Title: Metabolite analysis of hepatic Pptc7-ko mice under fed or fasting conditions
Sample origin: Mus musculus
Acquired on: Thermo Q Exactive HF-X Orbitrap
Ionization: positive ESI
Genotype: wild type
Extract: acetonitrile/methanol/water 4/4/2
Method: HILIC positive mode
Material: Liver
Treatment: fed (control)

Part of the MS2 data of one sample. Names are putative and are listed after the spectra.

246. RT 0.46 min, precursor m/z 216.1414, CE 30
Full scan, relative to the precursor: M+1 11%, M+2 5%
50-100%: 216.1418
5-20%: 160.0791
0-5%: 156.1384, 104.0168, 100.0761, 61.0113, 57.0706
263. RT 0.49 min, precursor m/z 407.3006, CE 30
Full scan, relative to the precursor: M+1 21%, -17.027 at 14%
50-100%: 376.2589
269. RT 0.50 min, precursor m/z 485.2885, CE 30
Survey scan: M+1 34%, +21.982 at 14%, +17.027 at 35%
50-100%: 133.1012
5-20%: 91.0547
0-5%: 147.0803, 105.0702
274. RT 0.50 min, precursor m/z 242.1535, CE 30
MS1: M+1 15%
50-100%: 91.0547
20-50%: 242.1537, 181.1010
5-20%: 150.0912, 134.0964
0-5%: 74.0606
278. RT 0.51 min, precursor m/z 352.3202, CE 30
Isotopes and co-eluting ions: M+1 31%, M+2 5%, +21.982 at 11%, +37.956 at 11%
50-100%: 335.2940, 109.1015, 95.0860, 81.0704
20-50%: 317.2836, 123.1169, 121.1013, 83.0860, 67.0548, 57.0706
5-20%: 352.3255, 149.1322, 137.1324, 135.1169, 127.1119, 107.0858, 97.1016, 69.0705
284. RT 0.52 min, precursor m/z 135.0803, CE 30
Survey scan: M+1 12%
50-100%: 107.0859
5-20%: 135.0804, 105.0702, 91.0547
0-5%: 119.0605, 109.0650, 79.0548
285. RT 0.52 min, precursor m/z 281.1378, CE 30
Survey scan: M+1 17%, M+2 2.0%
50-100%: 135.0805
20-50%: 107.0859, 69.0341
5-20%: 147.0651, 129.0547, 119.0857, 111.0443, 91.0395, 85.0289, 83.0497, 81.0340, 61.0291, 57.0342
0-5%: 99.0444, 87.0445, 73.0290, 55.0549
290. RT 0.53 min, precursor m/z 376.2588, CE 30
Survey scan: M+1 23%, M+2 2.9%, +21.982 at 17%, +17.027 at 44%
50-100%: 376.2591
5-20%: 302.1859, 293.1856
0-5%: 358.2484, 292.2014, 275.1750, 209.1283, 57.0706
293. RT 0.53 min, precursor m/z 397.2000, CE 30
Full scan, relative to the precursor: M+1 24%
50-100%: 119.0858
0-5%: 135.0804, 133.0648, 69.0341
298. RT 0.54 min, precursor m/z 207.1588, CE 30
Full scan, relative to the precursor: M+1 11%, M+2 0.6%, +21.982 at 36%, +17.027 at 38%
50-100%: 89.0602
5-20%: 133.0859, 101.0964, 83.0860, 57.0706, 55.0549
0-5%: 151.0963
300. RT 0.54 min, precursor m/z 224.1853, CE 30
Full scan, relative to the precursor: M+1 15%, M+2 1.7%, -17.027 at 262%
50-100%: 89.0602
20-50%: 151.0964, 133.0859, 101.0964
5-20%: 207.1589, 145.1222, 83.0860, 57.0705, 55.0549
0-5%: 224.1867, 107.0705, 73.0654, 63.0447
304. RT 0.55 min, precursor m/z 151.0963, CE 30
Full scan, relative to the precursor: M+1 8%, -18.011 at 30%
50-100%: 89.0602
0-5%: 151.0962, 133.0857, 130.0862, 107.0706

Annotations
246 (216.1414): Ion formula C11H22NOS+; adduct and structure open.
Fragment ions: 57.0706 C4H9+; 61.0113 C2H5S+; 100.0761 C5H10NO+; 104.0168 C3H6NOS+; 156.1384 C9H18NO+ (C2H4S lost); 160.0791 C7H14NOS+ (C4H8 lost); 216.1418 precursor
263 (407.3006): Level 4: C22H38N4O3 | [M+H]+.
Fragment ions: 376.2589 C21H34N3O3+ (CH5N lost)
269 (485.2885): [M+H]+ of C29H40O6; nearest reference C(CC)C1OC(c2ccc(CCC)cc2)OC2C(C(O)CO)OC(c3ccc(CCC)cc3)OC12, or a close isomer.
Fragment ions: 91.0547 C7H7+; 105.0702 C8H9+; 133.1012 C10H13+; 147.0803 C10H11O+
274 (242.1535): Ion formula C16H20NO+; adduct and structure open.
Fragment ions: 91.0547 C7H7+; 134.0964 C9H12N+; 150.0912 C9H12NO+ (C7H8 lost); 181.1010 C14H13+ (C2H7NO lost); 242.1537 precursor
278 (352.3202): Ion formula C22H42NO2+; adduct and structure open.
Fragment ions: 57.0706 C4H9+; 67.0548 C5H7+; 69.0705 C5H9+; 81.0704 C6H9+; 83.0860 C6H11+; 95.0860 C7H11+; 97.1016 C7H13+; 107.0858 C8H11+; 109.1015 C8H13+; 121.1013 C9H13+; 123.1169 C9H15+; 127.1119 C8H15O+; 135.1169 C10H15+; 137.1324 C10H17+; 149.1322 C11H17+; 317.2836 C22H37O+ (H2O + NH3 lost); 335.2940 C22H39O2+ (NH3 lost); 352.3255 precursor
284 (135.0803): Ion formula C9H11O+; adduct and structure open. Likely class: Benzene and substituted derivatives.
Fragment ions: 91.0547 C7H7+ (C2H4O lost); 105.0702 C8H9+ (CH2O lost); 107.0859 C8H11+ (CO lost); 135.0804 precursor
285 (281.1378): Ion formula C15H21O5+; adduct and structure open.
Possible structures for C15H22O6 [M+H-H2O]+ (probability): Cc1ccc(C2OC(CO)C(O)C(C(O)CO)O2)cc1C 0.27; Cc1ccc(C2OCC(O)C(C(O)C(O)CO)O2)cc1C 0.09; Cc1ccc(C2OCC(O)C(C(O)C(O)CO)O2)c(C)c1 0.07; none of these 0.57
Fragment ions: 57.0342 C3H5O+; 61.0291 C2H5O2+; 69.0341 C4H5O+; 81.0340 C5H5O+; 83.0497 C5H7O+; 85.0289 C4H5O2+; 91.0395 C3H7O3+; 107.0859 C8H11+; 111.0443 C6H7O2+; 119.0857 C9H11+; 129.0547 C6H9O3+; 135.0805 C9H11O+; 147.0651 C6H11O4+
290 (376.2588): Ion formula C21H34N3O3+; adduct and structure open.
Fragment ions: 57.0706 C4H9+; 209.1283 C11H17N2O2+; 275.1750 C16H23N2O2+; 292.2014 C16H26N3O2+ (C5H8O lost); 293.1856 C16H25N2O3+ (C5H9N lost); 302.1859 C17H24N3O2+ (C4H10O lost); 358.2484 C21H32N3O2+ (H2O lost); 376.2591 precursor
293 (397.2000): Ion formula C24H29O5+; adduct and structure open.
Fragment ions: 119.0858 C9H11+
298 (207.1588): Ion formula C10H23O4+; adduct and structure open. Likely class: Organooxygen compounds.
Fragment ions: 55.0549 C4H7+; 57.0706 C4H9+; 83.0860 C6H11+; 89.0602 C4H9O2+; 101.0964 C6H13O+; 133.0859 C6H13O3+ (C4H10O lost); 151.0963 C6H15O4+ (C4H8 lost)
300 (224.1853): Best structure, with high confidence: Triethylene glycol monobutyl ether, CCCCOCCOCCOCCO (C10H22O4, [M+NH4]+). Likely class: Organooxygen compounds.
Possible structures for C10H22O4 [M+NH4]+ (probability): Triethylene glycol monobutyl ether, CCCCOCCOCCOCCO 0.99; none of these 0.01
Fragment ions: 55.0549 C4H7+; 57.0705 C4H9+ from *CCCC; 83.0860 C6H11+; 89.0602 C4H9O2+ from *CCOCCO; 101.0964 C6H13O+ from *CCOCCCC; 145.1222 C8H17O2+ from *CCOCCOCCCC; 151.0964 C6H15O4+ from *OCCOCCOCCO; 207.1589 C10H23O4+ (NH3 lost); 224.1867 precursor
304 (151.0963): Ion formula C6H15O4+; adduct and structure open. May be an in-source fragment.
Fragment ions: 89.0602 C4H9O2+ (C2H6O2 lost); 151.0962 precursor
